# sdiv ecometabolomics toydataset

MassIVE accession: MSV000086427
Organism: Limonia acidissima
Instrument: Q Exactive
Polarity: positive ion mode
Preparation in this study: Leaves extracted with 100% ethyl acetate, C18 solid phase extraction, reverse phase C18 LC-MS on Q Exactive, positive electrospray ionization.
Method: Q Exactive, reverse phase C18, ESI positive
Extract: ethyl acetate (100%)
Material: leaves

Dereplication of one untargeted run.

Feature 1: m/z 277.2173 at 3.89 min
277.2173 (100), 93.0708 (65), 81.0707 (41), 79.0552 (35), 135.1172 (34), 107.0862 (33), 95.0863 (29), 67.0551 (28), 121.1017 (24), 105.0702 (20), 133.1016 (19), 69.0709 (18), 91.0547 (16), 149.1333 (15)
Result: The ion is C18H29O2+.
Annotated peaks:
  277.2173 = C18H29O2+ precursor
  149.1333 = C11H17+
  135.1172 = C10H15+
  133.1016 = C10H13+
  121.1017 = C9H13+
  107.0862 = C8H11+
  105.0702 = C8H9+
  95.0863 = C7H11+
  93.0708 = C7H9+
  91.0547 = C7H7+
  81.0707 = C6H9+
  79.0552 = C6H7+
  69.0709 = C5H9+
  67.0551 = C5H7+

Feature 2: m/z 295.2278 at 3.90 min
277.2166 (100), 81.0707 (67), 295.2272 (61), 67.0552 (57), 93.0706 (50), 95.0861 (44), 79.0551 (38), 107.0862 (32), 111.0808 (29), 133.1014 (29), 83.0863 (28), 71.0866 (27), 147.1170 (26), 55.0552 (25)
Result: The ion is C18H31O3+.
Annotated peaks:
  295.2272 = C18H31O3+ precursor
  277.2166 = C18H29O2+ (loss of H2O)
  147.1170 = C11H15+
  133.1014 = C10H13+
  111.0808 = C7H11O+
  107.0862 = C8H11+
  95.0861 = C7H11+
  93.0706 = C7H9+
  83.0863 = C6H11+
  81.0707 = C6H9+
  79.0551 = C6H7+
  71.0866 = C5H11+
  67.0552 = C5H7+
  55.0552 = C4H7+

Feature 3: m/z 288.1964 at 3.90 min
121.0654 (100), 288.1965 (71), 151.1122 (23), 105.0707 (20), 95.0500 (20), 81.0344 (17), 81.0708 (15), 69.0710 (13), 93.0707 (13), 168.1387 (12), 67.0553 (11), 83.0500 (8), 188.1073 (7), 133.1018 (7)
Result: The ion is C18H26NO2+. Likely class: Phenols.
Annotated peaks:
  288.1965 = C18H26NO2+ precursor
  188.1073 = C12H14NO+
  168.1387 = C10H18NO+
  151.1122 = C10H15O+
  133.1018 = C10H13+
  121.0654 = C8H9O+
  105.0707 = C8H9+
  95.0500 = C6H7O+
  93.0707 = C7H9+
  83.0500 = C5H7O+
  81.0708 = C6H9+
  81.0344 = C5H5O+
  69.0710 = C5H9+
  67.0553 = C5H7+

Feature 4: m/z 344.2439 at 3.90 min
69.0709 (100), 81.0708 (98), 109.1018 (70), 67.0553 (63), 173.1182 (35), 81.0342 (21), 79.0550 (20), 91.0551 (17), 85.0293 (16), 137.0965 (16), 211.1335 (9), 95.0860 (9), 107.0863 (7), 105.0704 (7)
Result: Likely formula C18H30O5 ([M+NH4]+, ion C18H34NO5+).
Annotated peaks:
  211.1335 = C12H19O3+
  173.1182 = C9H17O3+
  137.0965 = C9H13O+
  109.1018 = C8H13+
  107.0863 = C8H11+
  105.0704 = C8H9+
  95.0860 = C7H11+
  91.0551 = C7H7+
  85.0293 = C4H5O2+
  81.0708 = C6H9+
  81.0342 = C5H5O+
  79.0550 = C6H7+
  69.0709 = C5H9+
  67.0553 = C5H7+

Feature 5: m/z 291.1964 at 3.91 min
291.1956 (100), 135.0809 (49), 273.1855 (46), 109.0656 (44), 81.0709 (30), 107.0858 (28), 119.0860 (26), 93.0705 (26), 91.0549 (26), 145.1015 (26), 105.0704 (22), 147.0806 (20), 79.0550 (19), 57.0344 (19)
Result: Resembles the [M+H-H2O]+ spectrum of FA 18:3;O2 (m/z 293.2111); the precursor differs by -H2. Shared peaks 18, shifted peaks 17. That gives C18H27O3+. The scaffold is a hypothesis.
Annotated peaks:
  291.1956 = C18H27O3+ precursor
  273.1855 = C18H25O2+ (loss of H2O)
  147.0806 = C10H11O+
  145.1015 = C11H13+
  135.0809 = C9H11O+
  119.0860 = C9H11+
  109.0656 = C7H9O+
  107.0858 = C8H11+
  105.0704 = C8H9+
  93.0705 = C7H9+
  91.0549 = C7H7+
  81.0709 = C6H9+
  79.0550 = C6H7+
  57.0344 = C3H5O+

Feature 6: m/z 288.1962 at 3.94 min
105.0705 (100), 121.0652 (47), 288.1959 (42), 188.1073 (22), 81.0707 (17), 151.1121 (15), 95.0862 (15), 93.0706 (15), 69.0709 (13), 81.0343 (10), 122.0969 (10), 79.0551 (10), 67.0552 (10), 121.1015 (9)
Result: The ion is C18H26NO2+. Likely class: Phenols.
Annotated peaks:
  288.1959 = C18H26NO2+ precursor
  188.1073 = C12H14NO+
  151.1121 = C10H15O+
  122.0969 = C8H12N+
  121.1015 = C9H13+
  121.0652 = C8H9O+
  105.0705 = C8H9+
  95.0862 = C7H11+
  93.0706 = C7H9+
  81.0707 = C6H9+
  81.0343 = C5H5O+
  79.0551 = C6H7+
  69.0709 = C5H9+
  67.0552 = C5H7+

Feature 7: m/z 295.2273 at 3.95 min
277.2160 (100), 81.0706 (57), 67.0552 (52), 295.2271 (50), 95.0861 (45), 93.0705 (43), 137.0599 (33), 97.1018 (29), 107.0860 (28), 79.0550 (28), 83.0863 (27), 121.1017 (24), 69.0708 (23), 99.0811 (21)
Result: The ion is C18H31O3+.
Annotated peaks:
  295.2271 = C18H31O3+ precursor
  277.2160 = C18H29O2+ (loss of H2O)
  137.0599 = C8H9O2+
  121.1017 = C9H13+
  107.0860 = C8H11+
  99.0811 = C6H11O+
  97.1018 = C7H13+
  95.0861 = C7H11+
  93.0705 = C7H9+
  83.0863 = C6H11+
  81.0706 = C6H9+
  79.0550 = C6H7+
  69.0708 = C5H9+
  67.0552 = C5H7+

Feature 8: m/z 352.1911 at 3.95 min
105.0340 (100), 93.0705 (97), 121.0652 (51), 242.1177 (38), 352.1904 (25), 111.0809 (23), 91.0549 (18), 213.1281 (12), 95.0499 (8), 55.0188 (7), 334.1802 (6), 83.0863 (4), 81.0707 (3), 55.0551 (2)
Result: The ion is C22H26NO3+.
Annotated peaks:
  352.1904 = C22H26NO3+ precursor
  334.1802 = C22H24NO2+ (loss of H2O)
  242.1177 = C15H16NO2+
  213.1281 = C15H17O+
  121.0652 = C8H9O+
  111.0809 = C7H11O+
  105.0340 = C7H5O+
  95.0499 = C6H7O+
  93.0705 = C7H9+
  91.0549 = C7H7+
  55.0188 = C3H3O+

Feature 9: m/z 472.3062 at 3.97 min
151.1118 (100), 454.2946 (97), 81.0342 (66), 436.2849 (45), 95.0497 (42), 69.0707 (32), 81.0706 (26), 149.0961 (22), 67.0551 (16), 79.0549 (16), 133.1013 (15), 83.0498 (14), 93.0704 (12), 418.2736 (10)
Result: The ion is C28H42NO5+.
Annotated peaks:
  454.2946 = C28H40NO4+ (loss of H2O)
  436.2849 = C28H38NO3+ (loss of 2 H2O)
  418.2736 = C28H36NO2+ (loss of 3 H2O)
  151.1118 = C10H15O+
  149.0961 = C10H13O+
  133.1013 = C10H13+
  95.0497 = C6H7O+
  93.0704 = C7H9+
  83.0498 = C5H7O+
  81.0706 = C6H9+
  81.0342 = C5H5O+
  79.0549 = C6H7+
  69.0707 = C5H9+
  67.0551 = C5H7+

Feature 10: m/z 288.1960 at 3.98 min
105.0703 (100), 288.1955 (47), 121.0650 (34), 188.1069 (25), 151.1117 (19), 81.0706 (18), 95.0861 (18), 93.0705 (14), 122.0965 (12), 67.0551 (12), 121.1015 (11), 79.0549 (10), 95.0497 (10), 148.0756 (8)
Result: The ion is C18H26NO2+. Likely class: Phenols.
Annotated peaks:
  288.1955 = C18H26NO2+ precursor
  188.1069 = C12H14NO+
  151.1117 = C10H15O+
  148.0756 = C9H10NO+
  122.0965 = C8H12N+
  121.1015 = C9H13+
  121.0650 = C8H9O+
  105.0703 = C8H9+
  95.0861 = C7H11+
  95.0497 = C6H7O+
  93.0705 = C7H9+
  81.0706 = C6H9+
  79.0549 = C6H7+
  67.0551 = C5H7+

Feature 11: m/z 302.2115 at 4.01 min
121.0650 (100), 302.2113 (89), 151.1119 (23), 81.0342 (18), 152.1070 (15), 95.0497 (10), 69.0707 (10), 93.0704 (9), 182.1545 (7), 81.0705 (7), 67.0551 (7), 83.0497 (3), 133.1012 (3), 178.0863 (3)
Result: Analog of N-[2-(4-hydroxyphenyl)ethyl]deca-2,4-dienamide (CCCCCC=CC=CC(=O)NCCc1ccc(O)cc1); mass difference +14.0157, +CH2. 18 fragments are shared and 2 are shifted. That gives C19H27NO2 ([M+H]+). Probably one more CH2 (methylated form or homolog); the site is not known.
Annotated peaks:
  302.2113 = C19H28NO2+ precursor
  182.1545 = C11H20NO+
  178.0863 = C10H12NO2+
  152.1070 = C9H14NO+
  151.1119 = C10H15O+
  133.1012 = C10H13+
  121.0650 = C8H9O+
  95.0497 = C6H7O+
  93.0704 = C7H9+
  83.0497 = C5H7O+
  81.0705 = C6H9+
  81.0342 = C5H5O+
  69.0707 = C5H9+
  67.0551 = C5H7+

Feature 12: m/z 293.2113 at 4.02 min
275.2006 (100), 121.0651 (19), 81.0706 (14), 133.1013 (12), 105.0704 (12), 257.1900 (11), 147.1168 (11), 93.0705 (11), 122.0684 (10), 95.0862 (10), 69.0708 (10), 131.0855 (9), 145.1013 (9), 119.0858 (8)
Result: Likely formula C18H28O3 ([M+H]+, ion C18H29O3+). Likely class: Fatty Acyls.
Annotated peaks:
  275.2006 = C18H27O2+ (loss of H2O)
  257.1900 = C18H25O+ (loss of 2 H2O)
  147.1168 = C11H15+
  145.1013 = C11H13+
  133.1013 = C10H13+
  131.0855 = C10H11+
  121.0651 = C8H9O+
  119.0858 = C9H11+
  105.0704 = C8H9+
  95.0862 = C7H11+
  93.0705 = C7H9+
  81.0706 = C6H9+
  69.0708 = C5H9+

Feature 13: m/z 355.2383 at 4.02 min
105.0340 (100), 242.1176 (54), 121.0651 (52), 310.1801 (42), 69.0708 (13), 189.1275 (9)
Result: C22H31N2O2+ fits the precursor and fragments; [M+H]+ of C22H30N2O2. Structure not assigned.
Annotated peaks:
  310.1801 = C20H24NO2+ (loss of C2H7N)
  242.1176 = C15H16NO2+
  189.1275 = C13H17O+
  121.0651 = C8H9O+
  105.0340 = C7H5O+
  69.0708 = C5H9+

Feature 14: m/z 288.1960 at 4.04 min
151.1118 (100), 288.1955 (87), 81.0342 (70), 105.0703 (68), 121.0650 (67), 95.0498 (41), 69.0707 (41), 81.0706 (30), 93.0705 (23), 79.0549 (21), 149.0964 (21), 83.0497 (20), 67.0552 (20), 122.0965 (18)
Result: The ion is C18H26NO2+. Likely class: Phenols.
Annotated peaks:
  288.1955 = C18H26NO2+ precursor
  151.1118 = C10H15O+
  149.0964 = C10H13O+
  122.0965 = C8H12N+
  121.0650 = C8H9O+
  105.0703 = C8H9+
  95.0498 = C6H7O+
  93.0705 = C7H9+
  83.0497 = C5H7O+
  81.0706 = C6H9+
  81.0342 = C5H5O+
  79.0549 = C6H7+
  69.0707 = C5H9+
  67.0552 = C5H7+

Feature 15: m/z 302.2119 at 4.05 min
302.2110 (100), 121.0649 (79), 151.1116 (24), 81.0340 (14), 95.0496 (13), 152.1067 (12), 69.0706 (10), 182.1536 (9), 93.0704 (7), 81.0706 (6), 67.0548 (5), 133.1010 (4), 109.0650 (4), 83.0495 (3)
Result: Likely formula C19H27NO2 ([M+H]+, ion C19H28NO2+).
Annotated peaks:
  302.2110 = C19H28NO2+ precursor
  182.1536 = C11H20NO+
  152.1067 = C9H14NO+
  151.1116 = C10H15O+
  133.1010 = C10H13+
  121.0649 = C8H9O+
  109.0650 = C7H9O+
  95.0496 = C6H7O+
  93.0704 = C7H9+
  83.0495 = C5H7O+
  81.0706 = C6H9+
  81.0340 = C5H5O+
  69.0706 = C5H9+
  67.0548 = C5H7+

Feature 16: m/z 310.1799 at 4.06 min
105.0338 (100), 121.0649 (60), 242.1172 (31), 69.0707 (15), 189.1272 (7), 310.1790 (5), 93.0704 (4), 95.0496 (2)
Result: The ion is C20H24NO2+. Likely class: Benzene and substituted derivatives.
Annotated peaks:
  310.1790 = C20H24NO2+ precursor
  242.1172 = C15H16NO2+ (loss of C5H8)
  189.1272 = C13H17O+
  121.0649 = C8H9O+
  105.0338 = C7H5O+
  69.0707 = C5H9+

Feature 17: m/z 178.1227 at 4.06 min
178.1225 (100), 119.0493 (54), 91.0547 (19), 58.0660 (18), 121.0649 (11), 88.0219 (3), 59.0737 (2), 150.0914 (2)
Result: The ion is C11H16NO+.
Candidates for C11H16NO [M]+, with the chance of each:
  (3-formylphenyl)methyl-trimethylazanium, C[N+](C)(C)Cc1cccc(C=O)c1 (34%)
  (2-formylphenyl)methyl-trimethylazanium, C[N+](C)(C)Cc1ccccc1C=O (27%)
  trimethyl(phenacyl)azanium, C[N+](C)(C)CC(=O)c1ccccc1 (16%)
  (4-formylphenyl)methyl-trimethylazanium, C[N+](C)(C)Cc1ccc(C=O)cc1 (4%)
  not listed (19%)
Annotated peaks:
  178.1225 = C11H16NO+ precursor
  150.0914 = C9H12NO+ (loss of C2H4)
  121.0649 = C8H9O+ (loss of C3H7N)
  119.0493 = C8H7O+ (loss of C3H9N)
  91.0547 = C7H7+ (loss of C4H9NO)
  58.0660 = C3H8N+

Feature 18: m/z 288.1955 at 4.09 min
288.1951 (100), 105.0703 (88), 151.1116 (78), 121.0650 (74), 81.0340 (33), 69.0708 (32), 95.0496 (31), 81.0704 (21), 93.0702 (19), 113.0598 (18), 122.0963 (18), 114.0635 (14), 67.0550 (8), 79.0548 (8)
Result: The ion is C18H26NO2+. Likely class: Phenols.
Annotated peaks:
  288.1951 = C18H26NO2+ precursor
  151.1116 = C10H15O+
  122.0963 = C8H12N+
  121.0650 = C8H9O+
  113.0598 = C6H9O2+
  105.0703 = C8H9+
  95.0496 = C6H7O+
  93.0702 = C7H9+
  81.0704 = C6H9+
  81.0340 = C5H5O+
  79.0548 = C6H7+
  69.0708 = C5H9+
  67.0550 = C5H7+

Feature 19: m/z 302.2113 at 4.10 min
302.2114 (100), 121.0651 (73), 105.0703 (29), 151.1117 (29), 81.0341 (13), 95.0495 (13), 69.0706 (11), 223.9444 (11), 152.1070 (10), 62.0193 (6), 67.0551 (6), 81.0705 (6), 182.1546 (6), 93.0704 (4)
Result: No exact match. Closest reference: N-[2-(4-hydroxyphenyl)ethyl]deca-2,4-dienamide, CCCCCC=CC=CC(=O)NCCc1ccc(O)cc1 ([M+H]+ 288.1958), shifted by +14.0157 (+CH2). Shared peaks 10, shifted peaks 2. That gives C19H27NO2 ([M+H]+). Suggests one more CH2 (methylated form or homolog). Treat the relationship as a lead only.
Annotated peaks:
  302.2114 = C19H28NO2+ precursor
  182.1546 = C11H20NO+
  152.1070 = C9H14NO+
  151.1117 = C10H15O+
  121.0651 = C8H9O+
  105.0703 = C8H9+
  95.0495 = C6H7O+
  93.0704 = C7H9+
  81.0705 = C6H9+
  81.0341 = C5H5O+
  69.0706 = C5H9+
  67.0551 = C5H7+

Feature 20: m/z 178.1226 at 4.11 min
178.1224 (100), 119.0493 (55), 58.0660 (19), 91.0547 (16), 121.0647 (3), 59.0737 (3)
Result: The ion is C11H16NO+. Likely class: Benzene and substituted derivatives.
Candidates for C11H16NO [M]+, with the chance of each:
  (3-formylphenyl)methyl-trimethylazanium, C[N+](C)(C)Cc1cccc(C=O)c1 (34%)
  (2-formylphenyl)methyl-trimethylazanium, C[N+](C)(C)Cc1ccccc1C=O (27%)
  trimethyl(phenacyl)azanium, C[N+](C)(C)CC(=O)c1ccccc1 (16%)
  (4-formylphenyl)methyl-trimethylazanium, C[N+](C)(C)Cc1ccc(C=O)cc1 (4%)
  not listed (19%)
Annotated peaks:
  178.1224 = C11H16NO+ precursor
  121.0647 = C8H9O+ (loss of C3H7N)
  119.0493 = C8H7O+ (loss of C3H9N)
  91.0547 = C7H7+ (loss of C4H9NO)
  58.0660 = C3H8N+
